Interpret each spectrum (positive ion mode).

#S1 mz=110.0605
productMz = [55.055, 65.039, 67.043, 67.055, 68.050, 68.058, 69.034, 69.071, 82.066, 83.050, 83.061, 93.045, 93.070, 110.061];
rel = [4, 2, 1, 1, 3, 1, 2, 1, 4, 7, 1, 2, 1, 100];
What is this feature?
Composition C6H8NO+; not identified further. Confidence 0.95. It comes off at 9.6 min.
Peaks:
- m/z 110.061 C6H8NO+ (precursor)
- m/z 83.050 C5H7O+
- m/z 82.066 C5H8N+
- m/z 69.034 C4H5O+
- m/z 68.050 C4H6N+
- m/z 67.055 C5H7+
- m/z 65.039 C5H5+
- m/z 55.055 C4H7+

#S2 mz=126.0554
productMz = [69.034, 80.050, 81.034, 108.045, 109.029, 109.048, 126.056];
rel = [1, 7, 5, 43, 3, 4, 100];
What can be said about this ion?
Composition C6H8NO2+; not identified further. May be an in-source fragment. Confidence 1.00. It comes off at 9.3 min.
Peaks:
- m/z 126.056 C6H8NO2+ (precursor)
- m/z 109.029 C6H5O2+
- m/z 108.045 C6H6NO+
- m/z 81.034 C5H5O+
- m/z 80.050 C5H6N+

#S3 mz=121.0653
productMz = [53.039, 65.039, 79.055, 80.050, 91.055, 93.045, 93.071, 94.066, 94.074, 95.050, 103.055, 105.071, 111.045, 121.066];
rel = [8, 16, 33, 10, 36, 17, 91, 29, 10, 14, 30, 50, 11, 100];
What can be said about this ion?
Composition C8H9O+; not identified further. Class: Benzene and substituted derivatives. Confidence 1.00. It comes off at 9.2 min.
Peaks:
- m/z 121.066 C8H9O+ (precursor)
- m/z 103.055 C8H7+
- m/z 95.050 C6H7O+
- m/z 93.071 C7H9+
- m/z 91.055 C7H7+
- m/z 79.055 C6H7+
- m/z 65.039 C5H5+
- m/z 53.039 C4H5+

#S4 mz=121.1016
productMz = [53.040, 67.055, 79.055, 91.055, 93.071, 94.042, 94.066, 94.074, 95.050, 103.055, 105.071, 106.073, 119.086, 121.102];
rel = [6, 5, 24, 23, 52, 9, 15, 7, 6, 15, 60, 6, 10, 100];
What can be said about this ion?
Composition C9H13+; not identified further. Confidence 0.96. It comes off at 9.9 min.
Peaks:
- m/z 121.102 C9H13+ (precursor)
- m/z 105.071 C8H9+
- m/z 93.071 C7H9+
- m/z 91.055 C7H7+
- m/z 79.055 C6H7+
- m/z 67.055 C5H7+
- m/z 53.040 C4H5+

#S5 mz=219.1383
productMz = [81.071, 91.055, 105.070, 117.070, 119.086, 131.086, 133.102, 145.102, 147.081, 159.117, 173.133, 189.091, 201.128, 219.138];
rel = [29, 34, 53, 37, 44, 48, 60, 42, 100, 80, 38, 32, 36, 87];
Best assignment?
Composition C14H19O2+; not identified further. Confidence 1.00. It comes off at 10.3 min.
Peaks:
- m/z 219.138 C14H19O2+ (precursor)
- m/z 201.128 C14H17O+
- m/z 189.091 C12H13O2+
- m/z 173.133 C13H17+
- m/z 159.117 C12H15+
- m/z 147.081 C10H11O+
- m/z 145.102 C11H13+
- m/z 133.102 C10H13+
- m/z 131.086 C10H11+
- m/z 119.086 C9H11+
- m/z 117.070 C9H9+
- m/z 105.070 C8H9+
- m/z 91.055 C7H7+
- m/z 81.071 C6H9+

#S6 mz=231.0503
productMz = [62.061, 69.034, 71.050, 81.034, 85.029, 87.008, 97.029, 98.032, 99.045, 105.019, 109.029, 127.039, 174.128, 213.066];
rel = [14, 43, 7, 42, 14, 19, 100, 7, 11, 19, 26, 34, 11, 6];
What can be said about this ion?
Composition C9H11O7+; not identified further. Confidence 0.99. It comes off at 10.1 min.
Chance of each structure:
- O=C(O)CC(=O)OCC1OC(O)C(O)C(O)C1O as [M+H-2H2O]+ (12%)
- O=C(O)CC(=O)OC1C(O)C(O)OC(CO)C1O as [M+H-2H2O]+ (7%)
- O=C1CC(=O)OC2C(O)C(O)OC(CO1)C2O as [M+H-H2O]+ (5%)
- something else (76%)
Peaks:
- m/z 127.039 C6H7O3+
- m/z 109.029 C6H5O2+
- m/z 105.019 C3H5O4+
- m/z 99.045 C5H7O2+
- m/z 97.029 C5H5O2+
- m/z 87.008 C3H3O3+
- m/z 85.029 C4H5O2+
- m/z 81.034 C5H5O+
- m/z 71.050 C4H7O+
- m/z 69.034 C4H5O+

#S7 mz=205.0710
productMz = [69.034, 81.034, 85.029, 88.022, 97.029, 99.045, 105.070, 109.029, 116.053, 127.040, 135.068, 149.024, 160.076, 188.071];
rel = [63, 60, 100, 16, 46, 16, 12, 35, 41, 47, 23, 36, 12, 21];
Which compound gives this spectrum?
Composition C8H13O6+; not identified further. Confidence 0.99. It comes off at 9.8 min.
Peaks:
- m/z 127.040 C6H7O3+
- m/z 109.029 C6H5O2+
- m/z 99.045 C5H7O2+
- m/z 97.029 C5H5O2+
- m/z 85.029 C4H5O2+
- m/z 81.034 C5H5O+
- m/z 69.034 C4H5O+

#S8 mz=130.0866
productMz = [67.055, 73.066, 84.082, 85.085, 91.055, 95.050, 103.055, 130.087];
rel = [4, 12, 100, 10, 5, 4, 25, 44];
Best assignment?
C6H12NO2+; most likely C6H11NO2 as [M+H]+. No structure assigned. Confidence 0.91. It comes off at 9.4 min.
Peaks:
- m/z 130.087 C6H12NO2+ (precursor)
- m/z 84.082 C5H10N+
- m/z 73.066 C4H9O+
- m/z 67.055 C5H7+

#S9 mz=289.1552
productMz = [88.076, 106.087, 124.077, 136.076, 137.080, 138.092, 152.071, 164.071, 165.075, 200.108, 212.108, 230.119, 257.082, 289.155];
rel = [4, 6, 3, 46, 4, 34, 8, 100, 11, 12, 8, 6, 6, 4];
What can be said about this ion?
Composition C16H21N2O3+; not identified further. Confidence 1.00. It comes off at 10.1 min.
Peaks:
- m/z 289.155 C16H21N2O3+ (precursor)
- m/z 230.119 C14H16NO2+
- m/z 212.108 C14H14NO+
- m/z 200.108 C13H14NO+
- m/z 164.071 C9H10NO2+
- m/z 152.071 C8H10NO2+
- m/z 138.092 C8H12NO+
- m/z 136.076 C8H10NO+
- m/z 106.087 C4H12NO2+
- m/z 88.076 C4H10NO+

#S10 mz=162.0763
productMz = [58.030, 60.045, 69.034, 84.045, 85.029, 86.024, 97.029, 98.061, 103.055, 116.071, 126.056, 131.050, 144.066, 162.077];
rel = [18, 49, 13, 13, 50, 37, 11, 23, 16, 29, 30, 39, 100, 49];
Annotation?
Composition C6H12NO4+; not identified further. Confidence 1.00. It comes off at 10.1 min.
Chance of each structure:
- 2-amino-3,4,5,6-tetrahydroxyhexanal, NC(C=O)C(O)C(O)C(O)CO as [M+H-H2O]+ (11%)
- Glucosamine, NC1C(O)OC(CO)C(O)C1O as [M+H-H2O]+ (5%)
- 3-amino-2,3-dideoxy-scyllo-inosose, NC1CC(=O)C(O)C(O)C1O as [M+H]+ (3%)
- something else (81%)
Peaks:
- m/z 162.077 C6H12NO4+ (precursor)
- m/z 144.066 C6H10NO3+
- m/z 126.056 C6H8NO2+
- m/z 116.071 C5H10NO2+
- m/z 98.061 C5H8NO+
- m/z 97.029 C5H5O2+
- m/z 86.024 C3H4NO2+
- m/z 85.029 C4H5O2+
- m/z 84.045 C4H6NO+
- m/z 69.034 C4H5O+
- m/z 60.045 C2H6NO+
- m/z 58.030 C2H4NO+

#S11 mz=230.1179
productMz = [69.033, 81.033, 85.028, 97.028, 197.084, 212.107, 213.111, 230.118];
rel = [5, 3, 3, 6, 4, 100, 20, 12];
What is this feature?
Composition C14H16NO2+; not identified further. Another ion of the same compound would help confirm this. Confidence 0.90. It comes off at 9.6 min.
Peaks:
- m/z 230.118 C14H16NO2+ (precursor)
- m/z 212.107 C14H14NO+
- m/z 69.033 C4H5O+

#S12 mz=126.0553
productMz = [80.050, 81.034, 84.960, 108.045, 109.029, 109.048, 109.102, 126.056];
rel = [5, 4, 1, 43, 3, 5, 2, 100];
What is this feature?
Composition C6H8NO2+; not identified further. Confidence 1.00. It comes off at 10.1 min.
Peaks:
- m/z 126.056 C6H8NO2+ (precursor)
- m/z 109.029 C6H5O2+
- m/z 108.045 C6H6NO+
- m/z 81.034 C5H5O+
- m/z 80.050 C5H6N+

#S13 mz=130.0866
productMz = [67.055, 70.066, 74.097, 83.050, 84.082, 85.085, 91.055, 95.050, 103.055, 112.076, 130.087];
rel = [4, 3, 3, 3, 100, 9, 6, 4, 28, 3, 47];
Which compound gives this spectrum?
C6H12NO2+; most likely C6H11NO2 as [M+H]+. No structure assigned. Confidence 0.91. It comes off at 10.2 min.
Peaks:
- m/z 130.087 C6H12NO2+ (precursor)
- m/z 95.050 C6H7O+
- m/z 84.082 C5H10N+
- m/z 67.055 C5H7+

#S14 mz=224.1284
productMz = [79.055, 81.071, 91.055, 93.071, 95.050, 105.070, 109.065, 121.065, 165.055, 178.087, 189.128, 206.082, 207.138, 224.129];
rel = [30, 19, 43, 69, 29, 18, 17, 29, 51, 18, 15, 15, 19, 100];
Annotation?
Composition C12H18NO3+; not identified further. Confidence 0.97. It comes off at 9.6 min.
Peaks:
- m/z 224.129 C12H18NO3+ (precursor)
- m/z 178.087 C10H12NO2+
- m/z 165.055 C9H9O3+
- m/z 121.065 C8H9O+
- m/z 109.065 C7H9O+
- m/z 105.070 C8H9+
- m/z 95.050 C6H7O+
- m/z 93.071 C7H9+
- m/z 91.055 C7H7+
- m/z 81.071 C6H9+
- m/z 79.055 C6H7+

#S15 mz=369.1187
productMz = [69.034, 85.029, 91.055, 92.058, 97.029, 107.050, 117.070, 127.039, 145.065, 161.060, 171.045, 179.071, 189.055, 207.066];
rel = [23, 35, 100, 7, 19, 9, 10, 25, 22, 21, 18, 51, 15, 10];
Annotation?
Composition C17H21O9+; not identified further. Confidence 0.99. It comes off at 9.3 min.
Peaks:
- m/z 207.066 C11H11O4+
- m/z 189.055 C11H9O3+
- m/z 179.071 C10H11O3+
- m/z 171.045 C11H7O2+
- m/z 161.060 C10H9O2+
- m/z 145.065 C10H9O+
- m/z 127.039 C6H7O3+
- m/z 117.070 C9H9+
- m/z 107.050 C7H7O+
- m/z 97.029 C5H5O2+
- m/z 91.055 C7H7+
- m/z 85.029 C4H5O2+
- m/z 69.034 C4H5O+

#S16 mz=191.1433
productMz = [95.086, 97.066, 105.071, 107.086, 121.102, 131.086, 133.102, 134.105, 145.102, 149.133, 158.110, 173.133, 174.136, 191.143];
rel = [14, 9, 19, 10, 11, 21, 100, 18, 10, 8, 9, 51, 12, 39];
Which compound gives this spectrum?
Composition C13H19O+; not identified further. Confidence 1.00. It comes off at 9.9 min.
Peaks:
- m/z 191.143 C13H19O+ (precursor)
- m/z 173.133 C13H17+
- m/z 149.133 C11H17+
- m/z 145.102 C11H13+
- m/z 133.102 C10H13+
- m/z 131.086 C10H11+
- m/z 121.102 C9H13+
- m/z 107.086 C8H11+
- m/z 105.071 C8H9+
- m/z 97.066 C6H9O+
- m/z 95.086 C7H11+

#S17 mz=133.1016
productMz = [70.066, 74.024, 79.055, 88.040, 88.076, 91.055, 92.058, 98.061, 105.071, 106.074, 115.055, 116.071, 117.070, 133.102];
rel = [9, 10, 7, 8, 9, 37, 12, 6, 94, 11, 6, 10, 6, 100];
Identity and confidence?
Composition C10H13+; not identified further. Class: Benzene and substituted derivatives. Confidence 1.00. It comes off at 9.2 min.
Peaks:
- m/z 133.102 C10H13+ (precursor)
- m/z 117.070 C9H9+
- m/z 105.071 C8H9+
- m/z 91.055 C7H7+
- m/z 79.055 C6H7+

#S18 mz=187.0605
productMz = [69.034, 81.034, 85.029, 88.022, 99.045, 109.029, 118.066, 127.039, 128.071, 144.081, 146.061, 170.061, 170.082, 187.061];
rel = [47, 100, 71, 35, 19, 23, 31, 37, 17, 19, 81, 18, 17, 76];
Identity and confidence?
Composition C8H11O5+; not identified further. May be an in-source fragment. Confidence 0.92. It comes off at 9.4 min.
Peaks:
- m/z 187.061 C8H11O5+ (precursor)
- m/z 127.039 C6H7O3+
- m/z 109.029 C6H5O2+
- m/z 99.045 C5H7O2+
- m/z 85.029 C4H5O2+
- m/z 81.034 C5H5O+
- m/z 69.034 C4H5O+

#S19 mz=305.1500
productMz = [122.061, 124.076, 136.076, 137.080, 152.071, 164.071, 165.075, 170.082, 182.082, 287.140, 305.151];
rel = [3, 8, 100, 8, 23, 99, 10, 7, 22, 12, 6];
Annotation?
Composition C16H21N2O4+; not identified further. Class: Pyridines and derivatives. Confidence 1.00. It comes off at 10.0 min.
Peaks:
- m/z 305.151 C16H21N2O4+ (precursor)
- m/z 287.140 C16H19N2O3+
- m/z 182.082 C9H12NO3+
- m/z 170.082 C8H12NO3+
- m/z 164.071 C9H10NO2+
- m/z 152.071 C8H10NO2+
- m/z 136.076 C8H10NO+
- m/z 124.076 C7H10NO+

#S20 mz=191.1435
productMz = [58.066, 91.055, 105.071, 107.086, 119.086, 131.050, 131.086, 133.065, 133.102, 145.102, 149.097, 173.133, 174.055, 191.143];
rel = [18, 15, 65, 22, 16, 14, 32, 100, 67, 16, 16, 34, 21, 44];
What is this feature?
Composition C13H19O+; not identified further. Confidence 1.00. It comes off at 9.0 min.
Peaks:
- m/z 191.143 C13H19O+ (precursor)
- m/z 173.133 C13H17+
- m/z 149.097 C10H13O+
- m/z 145.102 C11H13+
- m/z 133.102 C10H13+
- m/z 133.065 C9H9O+
- m/z 131.086 C10H11+
- m/z 119.086 C9H11+
- m/z 107.086 C8H11+
- m/z 105.071 C8H9+
- m/z 91.055 C7H7+

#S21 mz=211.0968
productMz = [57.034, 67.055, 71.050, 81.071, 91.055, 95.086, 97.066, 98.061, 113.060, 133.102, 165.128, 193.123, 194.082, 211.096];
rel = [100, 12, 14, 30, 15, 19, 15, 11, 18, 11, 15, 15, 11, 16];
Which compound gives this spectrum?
Composition C11H15O4+; not identified further. Confidence 1.00. It comes off at 10.2 min.
Peaks:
- m/z 211.096 C11H15O4+ (precursor)
- m/z 133.102 C10H13+
- m/z 113.060 C6H9O2+
- m/z 97.066 C6H9O+
- m/z 95.086 C7H11+
- m/z 91.055 C7H7+
- m/z 81.071 C6H9+
- m/z 71.050 C4H7O+
- m/z 67.055 C5H7+
- m/z 57.034 C3H5O+

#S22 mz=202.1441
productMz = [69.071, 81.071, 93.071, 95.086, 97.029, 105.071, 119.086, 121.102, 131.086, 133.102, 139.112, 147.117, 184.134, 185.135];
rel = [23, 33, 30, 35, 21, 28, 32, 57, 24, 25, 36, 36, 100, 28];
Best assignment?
Composition C10H20NO3+; not identified further. Confidence 1.00. It comes off at 10.2 min.
Peaks:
- m/z 184.134 C10H18NO2+
- m/z 139.112 C9H15O+
- m/z 131.086 C10H11+
- m/z 121.102 C9H13+
- m/z 119.086 C9H11+
- m/z 105.071 C8H9+
- m/z 97.029 C5H5O2+
- m/z 95.086 C7H11+
- m/z 93.071 C7H9+
- m/z 81.071 C6H9+
- m/z 69.071 C5H9+

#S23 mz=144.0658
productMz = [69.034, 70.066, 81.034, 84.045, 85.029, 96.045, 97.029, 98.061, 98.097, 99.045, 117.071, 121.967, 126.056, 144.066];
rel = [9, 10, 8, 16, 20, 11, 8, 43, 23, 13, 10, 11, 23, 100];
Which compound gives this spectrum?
Composition C6H10NO3+; not identified further. Confidence 1.00. It comes off at 9.4 min.
Peaks:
- m/z 144.066 C6H10NO3+ (precursor)
- m/z 126.056 C6H8NO2+
- m/z 99.045 C5H7O2+
- m/z 98.061 C5H8NO+
- m/z 97.029 C5H5O2+
- m/z 96.045 C5H6NO+
- m/z 85.029 C4H5O2+
- m/z 84.045 C4H6NO+
- m/z 81.034 C5H5O+
- m/z 70.066 C4H8N+
- m/z 69.034 C4H5O+

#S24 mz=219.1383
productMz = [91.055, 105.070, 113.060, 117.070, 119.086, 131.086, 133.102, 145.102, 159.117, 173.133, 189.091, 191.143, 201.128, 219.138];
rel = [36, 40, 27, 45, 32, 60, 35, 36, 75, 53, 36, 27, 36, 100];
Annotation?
Composition C14H19O2+; not identified further. Confidence 1.00. It comes off at 9.4 min.
Peaks:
- m/z 219.138 C14H19O2+ (precursor)
- m/z 201.128 C14H17O+
- m/z 191.143 C13H19O+
- m/z 189.091 C12H13O2+
- m/z 173.133 C13H17+
- m/z 159.117 C12H15+
- m/z 145.102 C11H13+
- m/z 133.102 C10H13+
- m/z 131.086 C10H11+
- m/z 119.086 C9H11+
- m/z 117.070 C9H9+
- m/z 113.060 C6H9O2+
- m/z 105.070 C8H9+
- m/z 91.055 C7H7+

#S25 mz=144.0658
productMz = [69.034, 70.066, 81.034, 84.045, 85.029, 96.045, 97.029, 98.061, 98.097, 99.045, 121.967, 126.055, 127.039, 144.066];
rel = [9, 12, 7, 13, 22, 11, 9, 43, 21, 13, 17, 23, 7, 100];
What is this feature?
Composition C6H10NO3+; not identified further. Confidence 1.00. It comes off at 10.2 min.
Peaks:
- m/z 144.066 C6H10NO3+ (precursor)
- m/z 127.039 C6H7O3+
- m/z 126.055 C6H8NO2+
- m/z 99.045 C5H7O2+
- m/z 98.061 C5H8NO+
- m/z 97.029 C5H5O2+
- m/z 96.045 C5H6NO+
- m/z 85.029 C4H5O2+
- m/z 84.045 C4H6NO+
- m/z 81.034 C5H5O+
- m/z 70.066 C4H8N+
- m/z 69.034 C4H5O+

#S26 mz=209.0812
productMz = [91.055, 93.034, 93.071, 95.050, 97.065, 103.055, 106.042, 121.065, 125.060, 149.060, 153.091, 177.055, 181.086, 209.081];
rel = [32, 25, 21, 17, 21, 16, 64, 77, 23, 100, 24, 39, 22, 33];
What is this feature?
Composition C11H13O4+; not identified further. Confidence 1.00. It comes off at 9.3 min.
Peaks:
- m/z 209.081 C11H13O4+ (precursor)
- m/z 181.086 C10H13O3+
- m/z 177.055 C10H9O3+
- m/z 153.091 C9H13O2+
- m/z 149.060 C9H9O2+
- m/z 125.060 C7H9O2+
- m/z 121.065 C8H9O+
- m/z 106.042 C7H6O+•
- m/z 103.055 C8H7+
- m/z 97.065 C6H9O+
- m/z 95.050 C6H7O+
- m/z 93.071 C7H9+
- m/z 93.034 C6H5O+
- m/z 91.055 C7H7+

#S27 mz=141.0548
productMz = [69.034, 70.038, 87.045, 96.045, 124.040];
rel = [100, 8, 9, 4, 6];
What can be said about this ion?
Composition C7H9O3+; not identified further. May be an in-source fragment. Confidence 0.98. It comes off at 9.7 min.
Peaks:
- m/z 87.045 C4H7O2+
- m/z 69.034 C4H5O+

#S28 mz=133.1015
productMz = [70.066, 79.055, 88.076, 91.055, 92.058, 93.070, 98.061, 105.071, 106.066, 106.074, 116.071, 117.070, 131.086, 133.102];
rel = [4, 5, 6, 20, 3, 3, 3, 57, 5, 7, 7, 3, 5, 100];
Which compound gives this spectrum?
Composition C10H13+; not identified further. Class: Benzene and substituted derivatives. Confidence 1.00. It comes off at 10.0 min.
Peaks:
- m/z 133.102 C10H13+ (precursor)
- m/z 117.070 C9H9+
- m/z 105.071 C8H9+
- m/z 93.070 C7H9+
- m/z 91.055 C7H7+
- m/z 79.055 C6H7+

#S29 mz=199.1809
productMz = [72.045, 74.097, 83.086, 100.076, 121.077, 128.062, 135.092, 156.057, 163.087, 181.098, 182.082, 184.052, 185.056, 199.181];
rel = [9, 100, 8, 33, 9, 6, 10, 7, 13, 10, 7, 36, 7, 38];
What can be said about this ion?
C11H23N2O+; most likely C11H22N2O as [M+H]+. No structure assigned. Class: Organic carbonic acids and derivatives. Confidence 0.93. It comes off at 9.6 min.
Chance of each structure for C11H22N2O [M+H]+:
- 3-cyclohexyl-1,1-diethylurea, CCN(CC)C(=O)NC1CCCCC1 (16%)
- 3-(cyclopentylmethyl)-1,1-diethylurea, CCN(CC)C(=O)NCC1CCCC1 (5%)
- something else (79%)
Peaks:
- m/z 199.181 C11H23N2O+ (precursor)
- m/z 100.076 C5H10NO+
- m/z 83.086 C6H11+
- m/z 74.097 C4H12N+
- m/z 72.045 C3H6NO+

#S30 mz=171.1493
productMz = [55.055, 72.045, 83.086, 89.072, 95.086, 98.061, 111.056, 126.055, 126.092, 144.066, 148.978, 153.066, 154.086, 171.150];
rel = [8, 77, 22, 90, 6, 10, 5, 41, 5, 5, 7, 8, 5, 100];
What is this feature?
C9H19N2O+; most likely C9H18N2O as [M+H]+. No structure assigned. Confidence 0.94. It comes off at 9.6 min.
Chance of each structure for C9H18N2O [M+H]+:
- 3-Cyclohexyl-1,1-dimethylurea, CN(C)C(=O)NC1CCCCC1 (20%)
- something else (80%)
Peaks:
- m/z 171.150 C9H19N2O+ (precursor)
- m/z 126.092 C7H12NO+
- m/z 98.061 C5H8NO+
- m/z 95.086 C7H11+
- m/z 89.072 C3H9N2O+
- m/z 83.086 C6H11+
- m/z 72.045 C3H6NO+
- m/z 55.055 C4H7+

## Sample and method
Species: Cyrtopodium glutiniferum
Mass spectrometer: Q Exactive Plus
Preparation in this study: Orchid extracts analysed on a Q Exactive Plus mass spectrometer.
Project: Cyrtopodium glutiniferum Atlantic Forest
